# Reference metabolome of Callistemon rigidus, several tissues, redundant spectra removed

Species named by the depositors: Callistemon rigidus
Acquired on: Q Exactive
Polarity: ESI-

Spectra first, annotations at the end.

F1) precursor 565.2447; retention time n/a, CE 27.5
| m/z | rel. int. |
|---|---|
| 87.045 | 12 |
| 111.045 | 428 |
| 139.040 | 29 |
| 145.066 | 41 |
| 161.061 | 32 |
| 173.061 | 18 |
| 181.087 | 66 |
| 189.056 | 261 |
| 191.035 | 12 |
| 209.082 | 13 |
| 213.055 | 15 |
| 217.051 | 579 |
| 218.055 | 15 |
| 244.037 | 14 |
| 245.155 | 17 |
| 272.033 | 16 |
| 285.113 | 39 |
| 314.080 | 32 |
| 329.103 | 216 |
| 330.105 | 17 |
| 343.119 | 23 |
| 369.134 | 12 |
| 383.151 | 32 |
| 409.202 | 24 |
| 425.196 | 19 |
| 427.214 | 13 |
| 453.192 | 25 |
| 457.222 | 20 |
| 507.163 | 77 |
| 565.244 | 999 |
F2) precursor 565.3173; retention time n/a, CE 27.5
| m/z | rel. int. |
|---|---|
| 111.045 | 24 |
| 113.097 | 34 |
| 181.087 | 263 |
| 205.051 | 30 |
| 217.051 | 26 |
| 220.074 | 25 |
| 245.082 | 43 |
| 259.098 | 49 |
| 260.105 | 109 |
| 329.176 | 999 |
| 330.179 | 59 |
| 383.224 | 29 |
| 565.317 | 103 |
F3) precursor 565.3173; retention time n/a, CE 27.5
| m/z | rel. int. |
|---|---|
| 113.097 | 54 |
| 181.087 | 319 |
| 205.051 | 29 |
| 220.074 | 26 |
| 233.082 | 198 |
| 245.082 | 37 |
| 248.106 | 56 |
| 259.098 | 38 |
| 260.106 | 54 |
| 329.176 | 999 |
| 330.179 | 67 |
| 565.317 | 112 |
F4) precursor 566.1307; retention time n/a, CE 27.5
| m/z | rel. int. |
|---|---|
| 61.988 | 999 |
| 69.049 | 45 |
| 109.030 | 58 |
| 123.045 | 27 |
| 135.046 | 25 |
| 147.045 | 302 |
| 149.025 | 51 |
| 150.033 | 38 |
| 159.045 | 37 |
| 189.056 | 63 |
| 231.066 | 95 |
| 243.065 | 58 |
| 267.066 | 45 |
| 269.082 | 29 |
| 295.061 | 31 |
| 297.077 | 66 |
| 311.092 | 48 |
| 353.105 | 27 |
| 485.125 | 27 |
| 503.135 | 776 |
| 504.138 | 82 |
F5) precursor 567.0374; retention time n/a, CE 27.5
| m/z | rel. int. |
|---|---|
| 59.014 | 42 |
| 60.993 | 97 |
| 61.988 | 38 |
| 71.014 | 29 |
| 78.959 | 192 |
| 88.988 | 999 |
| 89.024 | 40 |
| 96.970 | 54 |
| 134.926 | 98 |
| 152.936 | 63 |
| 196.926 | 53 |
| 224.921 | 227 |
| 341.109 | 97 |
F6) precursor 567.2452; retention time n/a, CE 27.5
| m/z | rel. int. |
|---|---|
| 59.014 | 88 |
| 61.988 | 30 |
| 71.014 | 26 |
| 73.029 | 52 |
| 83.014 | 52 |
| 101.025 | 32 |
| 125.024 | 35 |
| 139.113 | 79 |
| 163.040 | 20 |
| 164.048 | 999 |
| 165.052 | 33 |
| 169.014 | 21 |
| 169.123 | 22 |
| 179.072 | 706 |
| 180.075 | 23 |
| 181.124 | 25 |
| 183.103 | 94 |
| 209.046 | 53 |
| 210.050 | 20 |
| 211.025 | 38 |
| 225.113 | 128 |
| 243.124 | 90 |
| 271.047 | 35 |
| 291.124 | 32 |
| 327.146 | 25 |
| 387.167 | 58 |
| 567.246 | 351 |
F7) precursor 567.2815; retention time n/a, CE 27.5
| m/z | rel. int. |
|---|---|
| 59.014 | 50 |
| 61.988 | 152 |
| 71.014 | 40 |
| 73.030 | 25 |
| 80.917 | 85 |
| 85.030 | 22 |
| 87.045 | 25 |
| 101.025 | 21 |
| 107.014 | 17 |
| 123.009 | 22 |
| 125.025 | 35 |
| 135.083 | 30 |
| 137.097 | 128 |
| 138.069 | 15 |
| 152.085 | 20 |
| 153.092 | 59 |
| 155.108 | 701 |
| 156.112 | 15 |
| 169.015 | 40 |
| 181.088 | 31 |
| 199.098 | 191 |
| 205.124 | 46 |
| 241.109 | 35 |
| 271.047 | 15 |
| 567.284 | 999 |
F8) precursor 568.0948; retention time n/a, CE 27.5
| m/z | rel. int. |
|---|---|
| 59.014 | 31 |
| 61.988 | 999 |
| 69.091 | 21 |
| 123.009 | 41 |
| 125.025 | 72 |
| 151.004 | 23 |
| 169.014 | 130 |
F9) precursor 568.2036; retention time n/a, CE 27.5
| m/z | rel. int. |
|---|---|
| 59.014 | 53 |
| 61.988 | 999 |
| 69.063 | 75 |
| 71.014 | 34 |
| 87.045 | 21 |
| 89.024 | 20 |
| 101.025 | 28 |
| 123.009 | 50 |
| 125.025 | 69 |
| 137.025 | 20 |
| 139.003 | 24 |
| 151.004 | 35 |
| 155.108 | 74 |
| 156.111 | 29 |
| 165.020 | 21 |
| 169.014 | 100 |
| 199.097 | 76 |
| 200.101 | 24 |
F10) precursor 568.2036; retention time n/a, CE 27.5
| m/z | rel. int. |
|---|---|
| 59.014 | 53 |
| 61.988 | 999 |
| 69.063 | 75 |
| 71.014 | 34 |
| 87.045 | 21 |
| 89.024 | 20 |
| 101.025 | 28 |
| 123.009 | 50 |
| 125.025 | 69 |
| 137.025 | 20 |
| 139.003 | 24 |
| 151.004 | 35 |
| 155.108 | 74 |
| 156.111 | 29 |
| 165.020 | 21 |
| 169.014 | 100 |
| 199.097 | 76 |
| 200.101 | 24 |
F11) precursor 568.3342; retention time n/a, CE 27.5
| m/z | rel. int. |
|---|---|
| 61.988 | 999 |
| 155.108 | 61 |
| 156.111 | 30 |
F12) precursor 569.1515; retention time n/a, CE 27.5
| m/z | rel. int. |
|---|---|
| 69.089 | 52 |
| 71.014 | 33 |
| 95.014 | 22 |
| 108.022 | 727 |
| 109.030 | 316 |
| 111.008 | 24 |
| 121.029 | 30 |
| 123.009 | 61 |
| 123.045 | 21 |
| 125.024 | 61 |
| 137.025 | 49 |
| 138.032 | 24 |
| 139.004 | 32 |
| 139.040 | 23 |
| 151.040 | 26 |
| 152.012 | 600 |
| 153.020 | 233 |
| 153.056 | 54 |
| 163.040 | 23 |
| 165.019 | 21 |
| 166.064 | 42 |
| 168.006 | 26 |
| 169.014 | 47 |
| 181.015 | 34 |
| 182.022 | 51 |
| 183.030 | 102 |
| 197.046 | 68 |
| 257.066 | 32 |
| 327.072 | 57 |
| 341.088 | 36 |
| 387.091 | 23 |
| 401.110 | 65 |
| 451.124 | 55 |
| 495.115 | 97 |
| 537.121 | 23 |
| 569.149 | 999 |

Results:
F1 (565.2447): Ion formula probably C32H37O9-.
Annotated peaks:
- 565.244 C32H37O9- (precursor)
- 453.192 C26H29O7-
- 409.202 C25H29O5-
- 383.151 C22H23O6-
- 329.103 C18H17O6-
- 285.113 C17H17O4-
- 217.051 C12H9O4-
- 189.056 C11H9O3-
- 181.087 C10H13O3-
- 161.061 C10H9O2-
- 145.066 C10H9O-
- 139.040 C7H7O3-
- 111.045 C6H7O2-
F2 (565.3173): Ion C34H45O7-, likely [M-H]- of C34H46O7; structure open. Likely class: Prenol lipids.
Annotated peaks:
- 565.317 C34H45O7- (precursor)
- 329.176 C20H25O4-
- 260.105 C15H16O4-•
- 259.098 C15H15O4-
- 245.082 C14H13O4-
- 181.087 C10H13O3-
F3 (565.3173): Ion C34H45O7-, likely [M-H]- of C34H46O7; structure open. Likely class: Prenol lipids.
Annotated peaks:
- 565.317 C34H45O7- (precursor)
- 329.176 C20H25O4-
- 233.082 C13H13O4-
- 181.087 C10H13O3-
- 113.097 C7H13O-
F4 (566.1307): No annotation.
F5 (567.0374): No confident match or formula.
F6 (567.2452): Ion C28H39O12-, likely [M-H]- of C28H40O12; structure open.
Annotated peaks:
- 567.246 C28H39O12- (precursor)
- 387.167 C18H27O9-
- 243.124 C12H19O5-
- 225.113 C12H17O4-
- 209.046 C10H9O5-
- 183.103 C10H15O3-
- 179.072 C10H11O3-
- 164.048 C9H8O3-•
- 139.113 C9H15O-
- 83.014 C4H3O2-
- 73.029 C3H5O2-
- 59.014 C2H3O2-
F7 (567.2815): The ion is C29H43O11-.
Annotated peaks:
- 567.284 C29H43O11- (precursor)
- 205.124 C13H17O2-
- 199.098 C10H15O4-
- 181.088 C10H13O3-
- 169.015 C7H5O5-
- 155.108 C9H15O2-
- 153.092 C9H13O2-
- 137.097 C9H13O-
- 135.083 C9H11O-
- 125.025 C6H5O3-
- 71.014 C3H3O2-
- 59.014 C2H3O2-
F8 (568.0948): Level 4: C23H22NO16-.
Annotated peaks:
- 169.014 C7H5O5-
- 125.025 C6H5O3-
F9 (568.2036): Level 4: C26H34NO13-.
Annotated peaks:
- 199.097 C10H15O4-
- 169.014 C7H5O5-
- 155.108 C9H15O2-
- 125.025 C6H5O3-
- 59.014 C2H3O2-
F10 (568.2036): Level 4: C26H34NO13-.
Annotated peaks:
- 199.097 C10H15O4-
- 169.014 C7H5O5-
- 155.108 C9H15O2-
- 125.025 C6H5O3-
- 59.014 C2H3O2-
F11 (568.3342): Precursor ion composition C26H50NO12-; no structure assigned.
Annotated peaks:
- 155.108 C9H15O2-
F12 (569.1515): The ion is C25H29O15-.
Annotated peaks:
- 569.149 C25H29O15- (precursor)
- 495.115 C22H23O13- loss of C3H6O2
- 451.124 C21H23O11-
- 401.110 C17H21O11-
- 341.088 C15H17O9-
- 327.072 C14H15O9-
- 257.066 C11H13O7-
- 197.046 C9H9O5-
- 183.030 C8H7O5-
- 181.015 C8H5O5-
- 169.014 C7H5O5-
- 153.056 C8H9O3-
- 153.020 C7H5O4-
- 152.012 C7H4O4-•
- 137.025 C7H5O3-
- 125.024 C6H5O3-
- 121.029 C7H5O2-
- 109.030 C6H5O2-
- 108.022 C6H4O2-•
- 71.014 C3H3O2-
